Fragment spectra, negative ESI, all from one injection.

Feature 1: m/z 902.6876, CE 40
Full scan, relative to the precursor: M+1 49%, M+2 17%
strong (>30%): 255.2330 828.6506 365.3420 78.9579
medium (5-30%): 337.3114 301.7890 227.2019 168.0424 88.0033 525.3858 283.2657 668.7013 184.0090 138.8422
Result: [M+CH3COO]- of PC 16:0_24:1, C48H94NO8P (rule-based lipid annotation). Double-bond positions are not determined. tR 7.8 min.
Peak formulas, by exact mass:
  88.0033 = C2H2NO3-
  168.0424 = C4H11NO4P-
  227.2019 = C14H27O2-
  255.2330 = C16H31O2-
  337.3114 = C22H41O2-
  365.3420 = C24H45O2-

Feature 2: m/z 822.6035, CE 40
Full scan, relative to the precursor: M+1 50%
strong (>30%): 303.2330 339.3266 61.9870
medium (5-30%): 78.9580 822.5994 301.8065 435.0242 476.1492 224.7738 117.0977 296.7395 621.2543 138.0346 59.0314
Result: The ion is C47H85NO8P-. Class: Glycerophospholipids. Confidence 0.98. tR 7.5 min.
Peak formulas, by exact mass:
  78.9580 = O3P-
  303.2330 = C20H31O2-
  339.3266 = C22H43O2-
  822.5994 = C47H85NO8P- precursor

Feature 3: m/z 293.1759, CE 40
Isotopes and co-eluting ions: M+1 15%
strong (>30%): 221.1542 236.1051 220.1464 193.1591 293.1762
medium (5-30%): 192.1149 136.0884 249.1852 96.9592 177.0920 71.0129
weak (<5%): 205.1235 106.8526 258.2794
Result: Precursor ion composition C17H25O4-; no structure assigned. tR 7.7 min.
Peak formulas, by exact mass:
  71.0129 = C3H3O2-
  136.0884 = C9H12O-•
  177.0920 = C11H13O2-
  192.1149 = C12H16O2-•
  193.1591 = C13H21O-
  205.1235 = C13H17O2- loss of C4H8O2
  220.1464 = C14H20O2-•
  221.1542 = C14H21O2- loss of C3H4O2
  236.1051 = C13H16O4-•
  249.1852 = C16H25O2- loss of CO2
  293.1762 = C17H25O4- precursor

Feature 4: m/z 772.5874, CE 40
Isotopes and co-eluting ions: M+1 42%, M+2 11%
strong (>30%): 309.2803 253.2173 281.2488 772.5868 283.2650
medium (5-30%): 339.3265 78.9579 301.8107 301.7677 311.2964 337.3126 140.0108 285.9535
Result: PE 38:1, C43H84NO8P, [M-H]-; phosphatidylethanolamine by its class-specific fragments. tR 7.4 min.
Peak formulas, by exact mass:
  140.0108 = C2H7NO4P-
  253.2173 = C16H29O2-
  281.2488 = C18H33O2-
  309.2803 = C20H37O2-
  339.3265 = C22H43O2-
  772.5868 = C43H83NO8P- precursor

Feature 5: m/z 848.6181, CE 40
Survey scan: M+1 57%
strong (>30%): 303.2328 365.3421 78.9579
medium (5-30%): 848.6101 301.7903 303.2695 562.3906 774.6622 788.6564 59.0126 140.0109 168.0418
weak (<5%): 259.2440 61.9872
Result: [M-H]- of PE 20:4_24:1, C49H88NO8P (rule-based lipid annotation). tR 7.4 min.
Peak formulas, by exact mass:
  140.0109 = C2H7NO4P-
  303.2328 = C20H31O2-
  303.2695 = C21H35O-
  365.3421 = C24H45O2-
  848.6101 = C49H87NO8P- precursor

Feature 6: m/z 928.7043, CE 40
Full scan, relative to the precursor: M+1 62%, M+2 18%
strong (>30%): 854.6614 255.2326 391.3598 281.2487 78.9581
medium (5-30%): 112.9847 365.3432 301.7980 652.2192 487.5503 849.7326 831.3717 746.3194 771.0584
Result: PC 42:2, C50H96NO8P, [M+CH3COO]-; phosphatidylcholine by its class-specific fragments. tR 7.8 min.
Peak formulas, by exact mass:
  78.9581 = O3P-
  255.2326 = C16H31O2-
  281.2487 = C18H33O2-
  365.3432 = C24H45O2-
  854.6614 = C49H93NO8P- loss of C3H6O2

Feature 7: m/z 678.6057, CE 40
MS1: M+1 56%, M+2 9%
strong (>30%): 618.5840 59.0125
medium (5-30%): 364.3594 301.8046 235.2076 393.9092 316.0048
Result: The ion is C42H80NO5-. Class: Fatty Acyls. Confidence 1.00. tR 7.5 min.
Peak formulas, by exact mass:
  618.5840 = C40H76NO3- loss of C2H4O2

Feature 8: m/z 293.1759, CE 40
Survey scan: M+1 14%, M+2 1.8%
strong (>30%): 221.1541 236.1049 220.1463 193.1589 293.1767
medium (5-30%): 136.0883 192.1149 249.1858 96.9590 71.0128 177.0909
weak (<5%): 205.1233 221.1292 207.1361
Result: Formula only (level 4): ion C17H25O4-; adduct uncertain. tR 7.7 min.
Peak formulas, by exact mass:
  71.0128 = C3H3O2-
  136.0883 = C9H12O-•
  177.0909 = C11H13O2-
  192.1149 = C12H16O2-•
  193.1589 = C13H21O-
  205.1233 = C13H17O2- loss of C4H8O2
  220.1463 = C14H20O2-•
  221.1541 = C14H21O2- loss of C3H4O2
  236.1049 = C13H16O4-•
  249.1858 = C16H25O2- loss of CO2
  293.1767 = C17H25O4- precursor

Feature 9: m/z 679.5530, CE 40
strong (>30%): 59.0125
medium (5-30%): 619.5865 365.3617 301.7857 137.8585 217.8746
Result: Unassigned. tR 7.6 min.

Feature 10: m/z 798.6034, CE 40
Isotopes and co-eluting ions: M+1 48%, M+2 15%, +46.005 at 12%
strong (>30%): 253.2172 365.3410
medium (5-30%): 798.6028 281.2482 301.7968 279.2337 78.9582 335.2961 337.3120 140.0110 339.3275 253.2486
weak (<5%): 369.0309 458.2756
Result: phosphatidylethanolamine; PE 40:2; C45H86NO8P; [M-H]-. tR 7.6 min.
Peak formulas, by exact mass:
  78.9582 = O3P-
  140.0110 = C2H7NO4P-
  253.2172 = C16H29O2-
  281.2482 = C18H33O2-
  335.2961 = C22H39O2-
  339.3275 = C22H43O2-
  365.3410 = C24H45O2-
  798.6028 = C45H85NO8P- precursor

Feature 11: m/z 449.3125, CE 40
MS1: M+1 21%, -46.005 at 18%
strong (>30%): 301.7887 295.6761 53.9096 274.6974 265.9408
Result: Unknown. tR 7.5 min.

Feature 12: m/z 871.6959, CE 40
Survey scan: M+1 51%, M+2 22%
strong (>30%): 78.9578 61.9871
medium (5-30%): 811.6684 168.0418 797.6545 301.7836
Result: Level 3: SM 43:2;O2 | C48H95N2O6P | [M+HCOO]-. tR 7.5 min.
Peak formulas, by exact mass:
  168.0418 = C8H8O4-•
  797.6545 = C46H90N2O6P- loss of C3H6O2
  811.6684 = C47H92N2O6P- loss of C2H4O2

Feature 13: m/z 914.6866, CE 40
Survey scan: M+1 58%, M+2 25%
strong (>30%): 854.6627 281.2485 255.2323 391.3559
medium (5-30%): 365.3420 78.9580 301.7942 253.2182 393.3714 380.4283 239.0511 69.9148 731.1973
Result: Fragments are those of a phosphatidylcholine. Mass fits PC 42:2, C50H96NO8P, as [M+HCOO]-. tR 7.8 min.
Peak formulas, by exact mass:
  78.9580 = O3P-
  255.2323 = C16H31O2-
  281.2485 = C18H33O2-
  365.3420 = C24H45O2-
  854.6627 = C49H93NO8P- loss of C2H4O2

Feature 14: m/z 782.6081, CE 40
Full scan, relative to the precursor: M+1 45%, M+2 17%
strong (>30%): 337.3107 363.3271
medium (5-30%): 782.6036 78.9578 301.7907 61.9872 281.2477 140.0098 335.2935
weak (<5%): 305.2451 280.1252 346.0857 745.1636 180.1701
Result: The ion is C45H85NO7P-. Class: Glycerophospholipids. Confidence 1.00. tR 7.7 min.
Peak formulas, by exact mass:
  281.2477 = C18H33O2-
  337.3107 = C22H41O2-
  363.3271 = C24H43O2-
  782.6036 = C45H85NO7P- precursor

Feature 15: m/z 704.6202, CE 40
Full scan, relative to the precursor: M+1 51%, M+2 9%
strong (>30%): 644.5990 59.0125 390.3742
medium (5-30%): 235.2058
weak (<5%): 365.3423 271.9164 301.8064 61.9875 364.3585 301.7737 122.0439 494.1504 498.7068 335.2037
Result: The ion is C44H82NO5-. Class: Sphingolipids. Confidence 1.00. tR 7.4 min.
Peak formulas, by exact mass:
  235.2058 = C16H27O-
  364.3585 = C24H46NO-
  365.3423 = C24H45O2-
  390.3742 = C26H48NO-
  644.5990 = C42H78NO3- loss of C2H4O2

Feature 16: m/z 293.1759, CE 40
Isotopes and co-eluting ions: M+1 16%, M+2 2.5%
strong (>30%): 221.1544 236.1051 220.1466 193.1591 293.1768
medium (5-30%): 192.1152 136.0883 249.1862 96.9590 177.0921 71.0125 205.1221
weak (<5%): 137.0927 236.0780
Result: Formula only (level 4): ion C17H25O4-; adduct uncertain. tR 7.5 min.
Peak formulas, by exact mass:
  136.0883 = C9H12O-•
  177.0921 = C11H13O2-
  192.1152 = C12H16O2-•
  193.1591 = C13H21O-
  205.1221 = C13H17O2- loss of C4H8O2
  220.1466 = C14H20O2-•
  221.1544 = C14H21O2- loss of C3H4O2
  236.1051 = C13H16O4-•
  249.1862 = C16H25O2- loss of CO2
  293.1768 = C17H25O4- precursor

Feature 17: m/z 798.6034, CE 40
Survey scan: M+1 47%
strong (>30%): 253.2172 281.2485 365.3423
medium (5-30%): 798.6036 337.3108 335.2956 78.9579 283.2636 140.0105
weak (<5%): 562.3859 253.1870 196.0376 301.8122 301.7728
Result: phosphatidylethanolamine; PE 40:2; C45H86NO8P; [M-H]-. Sum composition; the individual chains are not resolved. tR 7.5 min.
Peak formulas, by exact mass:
  253.2172 = C16H29O2-
  281.2485 = C18H33O2-
  283.2636 = C18H35O2-
  335.2956 = C22H39O2-
  337.3108 = C22H41O2-
  365.3423 = C24H45O2-
  562.3859 = C29H57NO7P-
  798.6036 = C45H85NO8P- precursor

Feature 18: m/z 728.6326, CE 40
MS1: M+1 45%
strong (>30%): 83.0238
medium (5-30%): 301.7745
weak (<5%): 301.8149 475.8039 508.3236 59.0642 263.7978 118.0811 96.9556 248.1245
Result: Unassigned. tR 7.5 min.

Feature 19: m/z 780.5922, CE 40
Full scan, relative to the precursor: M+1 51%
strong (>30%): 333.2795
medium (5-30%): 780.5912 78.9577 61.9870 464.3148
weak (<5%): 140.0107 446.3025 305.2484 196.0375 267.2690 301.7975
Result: The ion is C45H83NO7P-. Class: Glycerophospholipids. Confidence 0.99. tR 7.4 min.
Peak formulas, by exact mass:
  140.0107 = C2H7NO4P-
  333.2795 = C22H37O2-
  446.3025 = C23H45NO5P-
  464.3148 = C23H47NO6P-
  780.5912 = C45H83NO7P- precursor

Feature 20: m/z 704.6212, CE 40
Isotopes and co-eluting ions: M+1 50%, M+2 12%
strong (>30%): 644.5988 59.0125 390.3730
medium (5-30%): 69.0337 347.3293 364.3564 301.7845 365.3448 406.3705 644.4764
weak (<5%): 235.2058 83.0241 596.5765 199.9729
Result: The ion is C44H82NO5-. Class: Sphingolipids. Confidence 1.00. tR 7.6 min.
Peak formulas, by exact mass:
  69.0337 = C4H5O-
  235.2058 = C16H27O-
  390.3730 = C26H48NO-
  644.5988 = C42H78NO3- loss of C2H4O2

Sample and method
Sample origin: Homo sapiens; Rickettsia parkeri
Acquired on: Thermo Q Exactive HF hybrid Orbitrap
Study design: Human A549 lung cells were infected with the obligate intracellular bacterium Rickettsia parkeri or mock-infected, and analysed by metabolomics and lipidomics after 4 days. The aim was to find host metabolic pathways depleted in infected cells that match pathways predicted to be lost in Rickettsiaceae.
Material: A549 cells
Time: 4 days
Strain: A549
Treatment: Rickettsia parkeri infection
Project: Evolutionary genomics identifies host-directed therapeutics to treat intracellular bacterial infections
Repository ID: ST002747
